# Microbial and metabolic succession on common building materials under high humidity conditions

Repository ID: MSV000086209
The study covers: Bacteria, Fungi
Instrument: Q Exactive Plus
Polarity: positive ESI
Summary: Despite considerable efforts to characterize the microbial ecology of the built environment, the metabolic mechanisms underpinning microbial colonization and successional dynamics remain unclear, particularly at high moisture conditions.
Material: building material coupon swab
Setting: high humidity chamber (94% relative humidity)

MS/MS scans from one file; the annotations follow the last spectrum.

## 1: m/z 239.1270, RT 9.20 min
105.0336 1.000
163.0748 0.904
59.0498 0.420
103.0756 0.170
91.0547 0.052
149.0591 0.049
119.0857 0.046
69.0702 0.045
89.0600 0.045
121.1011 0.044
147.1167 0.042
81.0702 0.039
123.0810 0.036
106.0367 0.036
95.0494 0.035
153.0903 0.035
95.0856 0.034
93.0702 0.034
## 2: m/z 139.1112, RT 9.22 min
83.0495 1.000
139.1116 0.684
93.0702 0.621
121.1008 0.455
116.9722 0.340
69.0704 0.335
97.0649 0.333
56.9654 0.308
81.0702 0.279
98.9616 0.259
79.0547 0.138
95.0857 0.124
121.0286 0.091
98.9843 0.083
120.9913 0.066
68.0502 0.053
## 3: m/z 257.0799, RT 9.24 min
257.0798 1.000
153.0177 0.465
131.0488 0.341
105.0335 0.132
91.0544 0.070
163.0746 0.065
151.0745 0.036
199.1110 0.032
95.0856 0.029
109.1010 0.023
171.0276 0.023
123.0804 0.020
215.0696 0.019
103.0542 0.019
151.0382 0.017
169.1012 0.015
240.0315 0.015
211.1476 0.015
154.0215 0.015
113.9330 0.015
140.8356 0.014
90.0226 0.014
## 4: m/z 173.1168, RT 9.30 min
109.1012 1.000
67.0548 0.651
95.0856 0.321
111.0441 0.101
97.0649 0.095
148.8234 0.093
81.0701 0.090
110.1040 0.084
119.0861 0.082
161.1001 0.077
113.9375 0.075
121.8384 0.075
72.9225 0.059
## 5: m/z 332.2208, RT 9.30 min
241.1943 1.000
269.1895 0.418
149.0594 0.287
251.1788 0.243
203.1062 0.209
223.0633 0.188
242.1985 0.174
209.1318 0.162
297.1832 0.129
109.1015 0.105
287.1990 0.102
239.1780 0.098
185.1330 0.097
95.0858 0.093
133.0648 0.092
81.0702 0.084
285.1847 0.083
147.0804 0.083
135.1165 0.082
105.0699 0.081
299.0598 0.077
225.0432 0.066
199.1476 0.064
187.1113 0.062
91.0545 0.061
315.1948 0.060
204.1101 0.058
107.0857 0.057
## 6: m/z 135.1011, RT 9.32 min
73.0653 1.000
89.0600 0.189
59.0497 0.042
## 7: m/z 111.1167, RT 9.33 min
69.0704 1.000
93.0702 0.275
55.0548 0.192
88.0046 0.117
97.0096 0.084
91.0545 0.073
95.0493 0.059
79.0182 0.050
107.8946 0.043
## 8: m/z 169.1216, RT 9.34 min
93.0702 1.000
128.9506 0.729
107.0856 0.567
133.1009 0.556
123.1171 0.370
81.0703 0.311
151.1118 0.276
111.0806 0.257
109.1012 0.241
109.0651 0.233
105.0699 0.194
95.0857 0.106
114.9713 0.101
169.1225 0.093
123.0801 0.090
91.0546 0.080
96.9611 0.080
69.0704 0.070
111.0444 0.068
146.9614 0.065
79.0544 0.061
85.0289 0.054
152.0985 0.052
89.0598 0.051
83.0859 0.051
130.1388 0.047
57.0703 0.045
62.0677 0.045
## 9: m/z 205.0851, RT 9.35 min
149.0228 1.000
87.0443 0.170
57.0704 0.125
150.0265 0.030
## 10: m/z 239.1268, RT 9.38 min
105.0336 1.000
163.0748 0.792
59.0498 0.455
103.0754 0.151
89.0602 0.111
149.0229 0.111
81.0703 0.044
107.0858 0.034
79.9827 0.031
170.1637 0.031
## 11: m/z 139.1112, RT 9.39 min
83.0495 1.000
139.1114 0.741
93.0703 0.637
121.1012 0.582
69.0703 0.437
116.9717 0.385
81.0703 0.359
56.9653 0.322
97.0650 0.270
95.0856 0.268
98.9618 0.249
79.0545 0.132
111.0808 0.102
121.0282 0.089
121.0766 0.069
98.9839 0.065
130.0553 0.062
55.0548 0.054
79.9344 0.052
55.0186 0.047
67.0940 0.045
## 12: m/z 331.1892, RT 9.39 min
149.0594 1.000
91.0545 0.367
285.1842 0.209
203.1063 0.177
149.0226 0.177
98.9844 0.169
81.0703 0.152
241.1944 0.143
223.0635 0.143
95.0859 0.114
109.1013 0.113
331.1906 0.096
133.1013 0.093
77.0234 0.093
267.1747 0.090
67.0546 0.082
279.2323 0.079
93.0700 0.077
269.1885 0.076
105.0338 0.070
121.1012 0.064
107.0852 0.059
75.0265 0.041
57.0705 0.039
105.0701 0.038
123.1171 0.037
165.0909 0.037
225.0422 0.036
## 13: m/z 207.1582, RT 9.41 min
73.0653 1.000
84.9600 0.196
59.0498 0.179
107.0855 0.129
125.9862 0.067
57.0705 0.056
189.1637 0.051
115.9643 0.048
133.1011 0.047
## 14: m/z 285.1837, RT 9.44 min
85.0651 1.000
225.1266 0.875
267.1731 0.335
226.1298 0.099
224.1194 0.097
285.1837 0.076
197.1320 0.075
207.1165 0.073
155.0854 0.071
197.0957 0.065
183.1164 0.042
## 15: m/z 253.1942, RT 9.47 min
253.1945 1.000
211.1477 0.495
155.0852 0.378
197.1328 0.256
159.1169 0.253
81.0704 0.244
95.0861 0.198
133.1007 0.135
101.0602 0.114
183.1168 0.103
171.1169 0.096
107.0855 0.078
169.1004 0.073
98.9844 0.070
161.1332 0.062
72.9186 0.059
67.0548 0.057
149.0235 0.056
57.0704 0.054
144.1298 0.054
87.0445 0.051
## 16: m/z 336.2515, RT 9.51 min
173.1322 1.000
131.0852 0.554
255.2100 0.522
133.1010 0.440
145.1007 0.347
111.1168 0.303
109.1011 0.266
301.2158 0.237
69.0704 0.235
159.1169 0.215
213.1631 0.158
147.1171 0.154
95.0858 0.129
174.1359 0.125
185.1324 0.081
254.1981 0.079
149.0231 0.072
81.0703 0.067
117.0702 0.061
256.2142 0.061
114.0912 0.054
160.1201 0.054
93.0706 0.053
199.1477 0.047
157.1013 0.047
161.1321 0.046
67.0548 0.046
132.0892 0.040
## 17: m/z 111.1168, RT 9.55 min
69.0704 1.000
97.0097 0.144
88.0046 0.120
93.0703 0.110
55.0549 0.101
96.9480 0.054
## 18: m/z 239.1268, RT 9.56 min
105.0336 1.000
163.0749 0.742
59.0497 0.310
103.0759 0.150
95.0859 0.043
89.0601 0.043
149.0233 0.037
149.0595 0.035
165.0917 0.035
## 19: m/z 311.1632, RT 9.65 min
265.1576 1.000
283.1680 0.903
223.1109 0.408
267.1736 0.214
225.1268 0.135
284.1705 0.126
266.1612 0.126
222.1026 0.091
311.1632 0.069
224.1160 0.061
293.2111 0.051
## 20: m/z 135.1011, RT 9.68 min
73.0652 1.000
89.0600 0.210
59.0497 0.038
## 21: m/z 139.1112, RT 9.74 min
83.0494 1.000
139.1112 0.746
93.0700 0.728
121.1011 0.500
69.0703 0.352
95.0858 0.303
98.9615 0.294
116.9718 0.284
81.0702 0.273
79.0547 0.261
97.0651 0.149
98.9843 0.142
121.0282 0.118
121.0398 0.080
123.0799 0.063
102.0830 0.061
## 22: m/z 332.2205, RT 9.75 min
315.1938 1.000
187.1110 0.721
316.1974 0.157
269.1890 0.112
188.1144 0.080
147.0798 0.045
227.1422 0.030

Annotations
1 (239.1270): Ion C13H19O4+, likely [M+H]+ of C13H18O4; structure open.
Annotated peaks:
- 59.0498 C3H7O+
- 69.0702 C5H9+
- 89.0600 C4H9O2+
- 91.0547 C7H7+
- 103.0756 C5H11O2+
- 105.0336 C7H5O+
- 119.0857 C9H11+
- 121.1011 C9H13+
- 147.1167 C11H15+ loss of C2H4O4
- 149.0591 C9H9O2+ loss of C4H10O2
- 163.0748 C10H11O2+ loss of C3H8O2
Chance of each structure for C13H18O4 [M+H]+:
- 2-[2-(2-methoxyethoxy)ethoxy]-1-phenylethanone, COCCOCCOCC(=O)c1ccccc1 0.14
- 1-(2-hydroxypropoxy)propan-2-yl benzoate, CC(O)COCC(C)OC(=O)c1ccccc1 0.09
- not listed 0.77
2 (139.1112): Composition C9H15O+; not identified further.
Annotated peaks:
- 69.0704 C5H9+ loss of C4H6O
- 79.0547 C6H7+ loss of C3H8O
- 81.0702 C6H9+ loss of C3H6O
- 83.0495 C5H7O+ loss of C4H8
- 93.0702 C7H9+ loss of C2H6O
- 95.0857 C7H11+ loss of C2H4O
- 97.0649 C6H9O+ loss of C3H6
- 121.1008 C9H13+ loss of H2O
- 139.1116 C9H15O+ (precursor)
3 (257.0799): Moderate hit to Pinocembrin, O=C1CC(c2ccccc2)Oc2cc(O)cc(O)c21; C15H12O4 as [M+H]+. The formula is firmer than the structure. Belongs to Phenylpropanoids and polyketides > Flavonoids.
Annotated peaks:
- 103.0542 C8H7+
- 131.0488 C9H7O+
- 151.0382 C8H7O3+
- 153.0177 C7H5O4+
- 215.0696 C13H11O3+ loss of C2H2O
- 257.0798 C15H13O4+ (precursor)
4 (173.1168): Ion C9H17O3+, likely [M+H]+ of C9H16O3; structure open.
Annotated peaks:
- 67.0548 C5H7+
- 81.0701 C6H9+ loss of C3H8O3
- 95.0856 C7H11+ loss of C2H6O3
- 97.0649 C6H9O+ loss of C3H8O2
- 109.1012 C8H13+ loss of CH2O2 + H2O
- 111.0441 C6H7O2+ loss of C3H10O
- 119.0861 C9H11+ loss of 3 H2O
Chance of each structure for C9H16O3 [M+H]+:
- FA 9:1+1O, O=CCCCCCCCC(=O)O 0.07
- 8-oxo-nonanoic acid, CC(=O)CCCCCCC(=O)O 0.05
- not listed 0.88
5 (332.2208): Ion C20H30NO3+, likely [M+NH4]+ of C20H26O3; structure open. Likely class: Prenol lipids.
Annotated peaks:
- 81.0702 C6H9+
- 91.0545 C7H7+
- 95.0858 C7H11+
- 105.0699 C8H9+
- 107.0857 C8H11+
- 109.1015 C8H13+
- 133.0648 C9H9O+
- 135.1165 C10H15+
- 147.0804 C10H11O+
- 149.0594 C9H9O2+
- 185.1330 C14H17+
- 187.1113 C13H15O+
- 199.1476 C15H19+
- 203.1062 C13H15O2+
- 241.1943 C18H25+ loss of C2H5NO3
- 251.1788 C19H23+ loss of CH7NO3
- 269.1895 C19H25O+ loss of CH5NO2
- 285.1847 C19H25O2+ loss of CH5NO
- 287.1990 C19H27O2+ loss of CH3NO
- 297.1832 C20H25O2+ loss of H2O + NH3
- 315.1948 C20H27O3+ loss of NH3
Chance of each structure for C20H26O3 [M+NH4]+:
- CC(C)c1ccc2c(c1)C(=O)C(O)C1C(C)(C=O)CCCC21C 0.08
- CC(C)c1ccc2c(c1)C(=O)CC1C(C)(OC=O)CCCC21C 0.06
- CC(C)c1ccc2c(c1)C(=O)CC1C(C)(C(=O)O)CCCC21C 0.05
- not listed 0.81
6 (135.1011): Composition C6H15O3+; not identified further. Likely class: Organooxygen compounds.
Annotated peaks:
- 59.0497 C3H7O+ loss of C3H8O2
- 73.0653 C4H9O+ loss of C2H6O2
- 89.0600 C4H9O2+ loss of C2H6O
7 (111.1167): Composition C8H15+; not identified further.
Annotated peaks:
- 55.0548 C4H7+ loss of C4H8
- 69.0704 C5H9+ loss of C3H6
8 (169.1216): Ion C10H17O2+, likely [M+H]+ of C10H16O2; structure open.
Annotated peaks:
- 57.0703 C4H9+
- 69.0704 C5H9+
- 79.0544 C6H7+ loss of C4H10O2
- 81.0703 C6H9+ loss of C4H8O2
- 83.0859 C6H11+ loss of C4H6O2
- 85.0289 C4H5O2+ loss of C6H12
- 91.0546 C7H7+ loss of C3H10O2
- 93.0702 C7H9+ loss of C3H8O2
- 95.0857 C7H11+ loss of C3H6O2
- 105.0699 C8H9+ loss of C2H8O2
- 107.0856 C8H11+ loss of C2H6O2
- 109.0651 C7H9O+ loss of C3H8O
- 109.1012 C8H13+ loss of C2H4O2
- 111.0444 C6H7O2+ loss of C4H10
- 111.0806 C7H11O+ loss of C3H6O
- 123.0801 C8H11O+ loss of C2H6O
- 123.1171 C9H15+ loss of CH2O2
- 133.1009 C10H13+ loss of 2 H2O
- 151.1118 C10H15O+ loss of H2O
- 169.1225 C10H17O2+ (precursor)
9 (205.0851): Composition C12H13O3+; not identified further.
Annotated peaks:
- 57.0704 C4H9+
- 87.0443 C4H7O2+
- 149.0228 C8H5O3+ loss of C4H8
10 (239.1268): Ion C13H19O4+, likely [M+H]+ of C13H18O4; structure open.
Annotated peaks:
- 59.0498 C3H7O+
- 81.0703 C6H9+
- 89.0602 C4H9O2+
- 103.0754 C5H11O2+
- 105.0336 C7H5O+
- 163.0748 C10H11O2+ loss of C3H8O2
Chance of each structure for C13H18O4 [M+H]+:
- 2-[2-(2-methoxyethoxy)ethoxy]-1-phenylethanone, COCCOCCOCC(=O)c1ccccc1 0.14
- 1-(2-hydroxypropoxy)propan-2-yl benzoate, CC(O)COCC(C)OC(=O)c1ccccc1 0.09
- not listed 0.77
11 (139.1112): Composition C9H15O+; not identified further.
Annotated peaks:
- 55.0186 C3H3O+ loss of C6H12
- 55.0548 C4H7+ loss of C5H8O
- 69.0703 C5H9+ loss of C4H6O
- 79.0545 C6H7+ loss of C3H8O
- 81.0703 C6H9+ loss of C3H6O
- 83.0495 C5H7O+ loss of C4H8
- 93.0703 C7H9+ loss of C2H6O
- 95.0856 C7H11+ loss of C2H4O
- 97.0650 C6H9O+ loss of C3H6
- 111.0808 C7H11O+ loss of C2H4
- 121.1012 C9H13+ loss of H2O
- 139.1114 C9H15O+ (precursor)
Chance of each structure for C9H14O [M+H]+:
- 2,4-Nonadienal, CCCCC=CC=CC=O 0.15
- Isophorone, CC1=CC(=O)CC(C)(C)C1 0.10
- CC(C)C1C=CC(=O)CC1 0.04
- not listed 0.71
12 (331.1892): Ion C20H27O4+, likely [M+H]+ of C20H26O4; structure open.
Annotated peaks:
- 67.0546 C5H7+
- 77.0234 C2H5O3+
- 81.0703 C6H9+
- 91.0545 C7H7+
- 93.0700 C7H9+
- 95.0859 C7H11+
- 105.0338 C7H5O+
- 107.0852 C8H11+
- 109.1013 C8H13+
- 121.1012 C9H13+
- 133.1013 C10H13+
- 149.0226 C8H5O3+
- 149.0594 C9H9O2+
- 203.1063 C13H15O2+
- 241.1944 C18H25+ loss of C2H2O4
- 267.1747 C19H23O+ loss of CH2O2 + H2O
- 269.1885 C19H25O+ loss of CH2O3
- 285.1842 C19H25O2+ loss of CH2O2
- 331.1906 C20H27O4+ (precursor)
13 (207.1582): Ion C10H23O4+, likely [M+H]+ of C10H22O4; structure open. Likely class: Organooxygen compounds.
Annotated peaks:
- 57.0705 C4H9+
- 59.0498 C3H7O+
- 73.0653 C4H9O+
- 107.0855 C8H11+
Chance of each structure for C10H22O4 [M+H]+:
- COCC(C)OCC(C)OCC(C)O 0.44
- 2-[2-(2-methoxypropoxy)propoxy]propan-1-ol, COC(C)COC(C)COC(C)CO 0.04
- not listed 0.52
14 (285.1837): Composition C19H25O2+; not identified further.
Annotated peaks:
- 85.0651 C5H9O+
- 155.0854 C12H11+
- 183.1164 C14H15+
- 197.0957 C14H13O+ loss of C5H12O
- 197.1320 C15H17+ loss of C4H8O2
- 207.1165 C16H15+ loss of C3H10O2
- 225.1266 C16H17O+ loss of C3H8O
- 267.1731 C19H23O+ loss of H2O
- 285.1837 C19H25O2+ (precursor)
15 (253.1942): Composition C19H25+; not identified further.
Annotated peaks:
- 57.0704 C4H9+
- 67.0548 C5H7+
- 81.0704 C6H9+
- 95.0861 C7H11+
- 107.0855 C8H11+
- 133.1007 C10H13+
- 155.0852 C12H11+ loss of C7H14
- 159.1169 C12H15+ loss of C7H10
- 161.1332 C12H17+ loss of C7H8
- 169.1004 C13H13+ loss of C6H12
- 171.1169 C13H15+ loss of C6H10
- 183.1168 C14H15+ loss of C5H10
- 197.1328 C15H17+ loss of C4H8
- 211.1477 C16H19+ loss of C3H6
- 253.1945 C19H25+ (precursor)
16 (336.2515): Composition C20H34NO3+; not identified further.
Annotated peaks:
- 67.0548 C5H7+
- 69.0704 C5H9+
- 81.0703 C6H9+
- 93.0706 C7H9+
- 95.0858 C7H11+
- 109.1011 C8H13+
- 111.1168 C8H15+
- 117.0702 C9H9+
- 131.0852 C10H11+
- 133.1010 C10H13+
- 145.1007 C11H13+
- 147.1171 C11H15+
- 149.0231 C8H5O3+
- 157.1013 C12H13+
- 159.1169 C12H15+
- 161.1321 C12H17+
- 173.1322 C13H17+
- 255.2100 C19H27+ loss of CH7NO3
- 301.2158 C20H29O2+ loss of H2O + NH3
17 (111.1168): Composition C8H15+; not identified further.
Annotated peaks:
- 55.0549 C4H7+ loss of C4H8
- 69.0704 C5H9+ loss of C3H6
18 (239.1268): Ion C13H19O4+, likely [M+H]+ of C13H18O4; structure open.
Annotated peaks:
- 59.0497 C3H7O+
- 89.0601 C4H9O2+
- 95.0859 C7H11+
- 103.0759 C5H11O2+
- 105.0336 C7H5O+
- 163.0749 C10H11O2+ loss of C3H8O2
Chance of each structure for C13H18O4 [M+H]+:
- 2-[2-(2-methoxyethoxy)ethoxy]-1-phenylethanone, COCCOCCOCC(=O)c1ccccc1 0.14
- 1-(2-hydroxypropoxy)propan-2-yl benzoate, CC(O)COCC(C)OC(=O)c1ccccc1 0.09
- not listed 0.77
19 (311.1632): Composition C20H23O3+; not identified further.
Annotated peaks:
- 223.1109 C16H15O+ loss of C4H8O2
- 225.1268 C16H17O+ loss of C4H6O2
- 265.1576 C19H21O+ loss of CH2O2
- 267.1736 C19H23O+ loss of CO2
- 283.1680 C19H23O2+ loss of CO
- 311.1632 C20H23O3+ (precursor)
20 (135.1011): Composition C6H15O3+; not identified further. Likely class: Organooxygen compounds.
Annotated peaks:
- 73.0652 C4H9O+ loss of C2H6O2
- 89.0600 C4H9O2+ loss of C2H6O
21 (139.1112): Composition C9H15O+; not identified further.
Annotated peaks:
- 69.0703 C5H9+ loss of C4H6O
- 79.0547 C6H7+ loss of C3H8O
- 81.0702 C6H9+ loss of C3H6O
- 83.0494 C5H7O+ loss of C4H8
- 93.0700 C7H9+ loss of C2H6O
- 95.0858 C7H11+ loss of C2H4O
- 97.0651 C6H9O+ loss of C3H6
- 121.1011 C9H13+ loss of H2O
- 123.0799 C8H11O+ loss of CH4
- 139.1112 C9H15O+ (precursor)
Chance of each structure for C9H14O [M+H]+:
- 2,4-Nonadienal, CCCCC=CC=CC=O 0.15
- Isophorone, CC1=CC(=O)CC(C)(C)C1 0.10
- CC(C)C1C=CC(=O)CC1 0.04
- not listed 0.71
22 (332.2205): Composition C20H30NO3+; not identified further.
Annotated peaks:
- 147.0798 C10H11O+
- 187.1110 C13H15O+
- 269.1890 C19H25O+ loss of CH5NO2
- 315.1938 C20H27O3+ loss of NH3
